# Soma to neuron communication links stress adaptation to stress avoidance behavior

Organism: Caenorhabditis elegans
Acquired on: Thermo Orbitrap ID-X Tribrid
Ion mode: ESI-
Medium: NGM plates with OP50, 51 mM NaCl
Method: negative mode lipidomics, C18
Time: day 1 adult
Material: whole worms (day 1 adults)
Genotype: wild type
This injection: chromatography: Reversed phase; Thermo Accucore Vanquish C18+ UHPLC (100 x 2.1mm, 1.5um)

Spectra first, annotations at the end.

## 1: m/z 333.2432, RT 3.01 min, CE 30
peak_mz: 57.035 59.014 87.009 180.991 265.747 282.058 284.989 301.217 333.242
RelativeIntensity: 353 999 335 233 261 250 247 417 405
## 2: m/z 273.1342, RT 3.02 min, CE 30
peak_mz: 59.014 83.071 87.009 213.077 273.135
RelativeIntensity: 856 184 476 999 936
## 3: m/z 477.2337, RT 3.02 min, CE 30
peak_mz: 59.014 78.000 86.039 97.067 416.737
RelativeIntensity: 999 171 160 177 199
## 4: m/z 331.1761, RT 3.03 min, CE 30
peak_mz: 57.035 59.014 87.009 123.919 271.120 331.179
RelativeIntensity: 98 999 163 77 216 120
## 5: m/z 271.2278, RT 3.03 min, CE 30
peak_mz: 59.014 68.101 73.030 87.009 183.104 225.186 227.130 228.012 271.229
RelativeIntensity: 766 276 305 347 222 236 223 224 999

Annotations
1 (333.2432): Ion formula C21H33O3-; adduct and structure open.
Annotated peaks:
- 57.035: C3H5O-
- 59.014: C2H3O2-
- 87.009: C3H3O3-
- 301.217: C20H29O2- (loss of CH4O)
- 333.242: precursor
2 (273.1342): Ion formula C13H21O6-; adduct and structure open.
Annotated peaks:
- 59.014: C2H3O2-
- 87.009: C3H3O3-
- 213.077: C10H13O5- (loss of C3H8O)
- 273.135: precursor
3 (477.2337): Ion formula C22H37O11-; adduct and structure open.
Annotated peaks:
- 59.014: C2H3O2-
- 97.067: C6H9O-
4 (331.1761): Ion formula C16H27O7-; adduct and structure open.
Annotated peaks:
- 57.035: C3H5O-
- 59.014: C2H3O2-
- 87.009: C3H3O3-
- 331.179: precursor
5 (271.2278): Ion formula C16H31O3-; adduct and structure open.
Annotated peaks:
- 59.014: C2H3O2-
- 73.030: C3H5O2-
- 87.009: C3H3O3-
- 225.186: C14H25O2- (loss of C2H6O)
- 271.229: precursor
